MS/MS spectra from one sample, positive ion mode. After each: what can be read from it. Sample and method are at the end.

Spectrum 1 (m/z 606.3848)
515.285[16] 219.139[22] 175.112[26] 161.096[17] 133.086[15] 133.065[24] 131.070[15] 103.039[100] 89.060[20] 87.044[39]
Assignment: Ion C30H56NO11+, likely [M+NH4]+ of C30H52O11; structure open. Estimated probability 0.99. RT 551 s.
Peak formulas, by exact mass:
- 87.044 = C4H7O2+
- 89.060 = C4H9O2+
- 103.039 = C4H7O3+
- 131.070 = C6H11O3+
- 133.065 = C9H9O+
- 133.086 = C6H13O3+
- 161.096 = C11H13O+
- 175.112 = C12H15O+
- 219.139 = C14H19O2+

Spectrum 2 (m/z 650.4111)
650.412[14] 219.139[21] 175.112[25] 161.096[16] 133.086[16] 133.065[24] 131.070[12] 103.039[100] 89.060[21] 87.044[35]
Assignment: Ion C32H60NO12+, likely [M+NH4]+ of C32H56O12; structure open. Estimated probability 0.98. RT 552 s.
Peak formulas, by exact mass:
- 87.044 = C4H7O2+
- 89.060 = C4H9O2+
- 103.039 = C4H7O3+
- 131.070 = C6H11O3+
- 133.065 = C9H9O+
- 133.086 = C6H13O3+
- 161.096 = C11H13O+
- 175.112 = C12H15O+
- 219.139 = C14H19O2+
- 650.412 = precursor

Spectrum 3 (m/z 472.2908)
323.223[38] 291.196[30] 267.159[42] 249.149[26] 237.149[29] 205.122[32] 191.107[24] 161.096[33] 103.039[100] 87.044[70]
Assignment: Best ion formula, uncertain: C24H42NO8+. Estimated probability 0.81. RT 576 s.
Peak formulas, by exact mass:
- 87.044 = C4H7O2+
- 103.039 = C4H7O3+
- 161.096 = C11H13O+
- 191.107 = C12H15O2+
- 205.122 = C13H17O2+
- 237.149 = C14H21O3+
- 249.149 = C15H21O3+
- 267.159 = C15H23O4+
- 291.196 = C18H27O3+
- 323.223 = C19H31O4+

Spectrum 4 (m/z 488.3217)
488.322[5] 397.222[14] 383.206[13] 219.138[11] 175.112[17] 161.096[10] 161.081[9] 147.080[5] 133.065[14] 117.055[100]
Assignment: Ion C25H46NO8+, likely [M+NH4]+ of C25H42O8; structure open. Estimated probability 0.98. RT 587 s.
Peak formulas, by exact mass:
- 117.055 = C5H9O3+
- 133.065 = C9H9O+
- 147.080 = C10H11O+
- 161.081 = C7H13O4+
- 161.096 = C11H13O+
- 175.112 = C12H15O+
- 219.138 = C14H19O2+
- 488.322 = precursor

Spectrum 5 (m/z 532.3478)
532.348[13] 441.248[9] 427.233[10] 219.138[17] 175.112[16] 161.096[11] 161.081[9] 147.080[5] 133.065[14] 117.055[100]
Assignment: Ion C27H50NO9+, likely [M+NH4]+ of C27H46O9; structure open. Likely class: Benzene and substituted derivatives. Estimated probability 0.98. RT 590 s.
Peak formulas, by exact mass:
- 117.055 = C5H9O3+
- 133.065 = C9H9O+
- 147.080 = C10H11O+
- 161.081 = C7H13O4+
- 161.096 = C11H13O+
- 175.112 = C12H15O+
- 219.138 = C14H19O2+
- 532.348 = precursor

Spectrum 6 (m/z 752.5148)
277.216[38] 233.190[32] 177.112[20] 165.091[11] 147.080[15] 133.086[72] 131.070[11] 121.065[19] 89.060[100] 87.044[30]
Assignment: Ion C38H74NO13+, likely [M+NH4]+ of C38H70O13; structure open. Estimated probability 0.96. RT 625 s.
Chance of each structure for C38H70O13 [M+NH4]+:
- CC(C)(C)CC(C)(C)c1ccc(OCCOCCOCCOCCOCCOCCOCCOCCOCCOCCOCCOCCO)cc1, p=48%
- CCCCCCCCc1ccc(OCCOCCOCCOCCOCCOCCOCCOCCOCCOCCOCCOCCO)cc1, p=12%
- something else, p=40%
Peak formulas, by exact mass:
- 87.044 = C4H7O2+
- 89.060 = C4H9O2+
- 121.065 = C8H9O+
- 131.070 = C6H11O3+
- 133.086 = C6H13O3+
- 147.080 = C10H11O+
- 165.091 = C10H13O2+
- 177.112 = C8H17O4+
- 233.190 = C16H25O+
- 277.216 = C18H29O2+

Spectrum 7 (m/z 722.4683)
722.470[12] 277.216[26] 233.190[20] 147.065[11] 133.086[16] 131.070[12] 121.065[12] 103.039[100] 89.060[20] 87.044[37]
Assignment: Ion C36H68NO13+, likely [M+NH4]+ of C36H64O13; structure open. Estimated probability 0.96. RT 626 s.
Chance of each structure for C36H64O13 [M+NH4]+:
- CC(C)(C)CC(C)(C)c1ccc(OCCOCCOCCOCCOCCOCCOCCOCCOCCOCCOCC(=O)O)cc1, p=49%
- CCCCCCCCc1ccc(OCCOCCOCCOCCOCCOCCOCCOCCOCCOCCOCC(=O)O)cc1, p=27%
- something else, p=24%
Peak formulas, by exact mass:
- 87.044 = C4H7O2+
- 89.060 = C4H9O2+
- 103.039 = C4H7O3+
- 121.065 = C8H9O+
- 131.070 = C6H11O3+
- 133.086 = C6H13O3+
- 147.065 = C6H11O4+
- 233.190 = C16H25O+
- 277.216 = C18H29O2+
- 722.470 = precursor

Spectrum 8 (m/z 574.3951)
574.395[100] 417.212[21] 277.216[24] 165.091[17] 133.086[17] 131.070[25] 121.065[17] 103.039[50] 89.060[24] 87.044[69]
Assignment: Ion C30H56NO9+, likely [M+NH4]+ of C30H52O9; structure open. Estimated probability 0.92. RT 627 s.
Peak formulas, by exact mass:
- 87.044 = C4H7O2+
- 89.060 = C4H9O2+
- 103.039 = C4H7O3+
- 121.065 = C8H9O+
- 131.070 = C6H11O3+
- 133.086 = C6H13O3+
- 165.091 = C10H13O2+
- 277.216 = C18H29O2+
- 417.212 = C20H33O9+
- 574.395 = precursor

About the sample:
Source given for the study: environmental samples
Instrument: Q Exactive
Study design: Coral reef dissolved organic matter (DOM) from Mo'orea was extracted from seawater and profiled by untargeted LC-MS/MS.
Method: Q Exactive LC-MS/MS, PPL extract
Material: seawater DOM (PPL extract)
Setting: coral reef, Mo'orea
Title: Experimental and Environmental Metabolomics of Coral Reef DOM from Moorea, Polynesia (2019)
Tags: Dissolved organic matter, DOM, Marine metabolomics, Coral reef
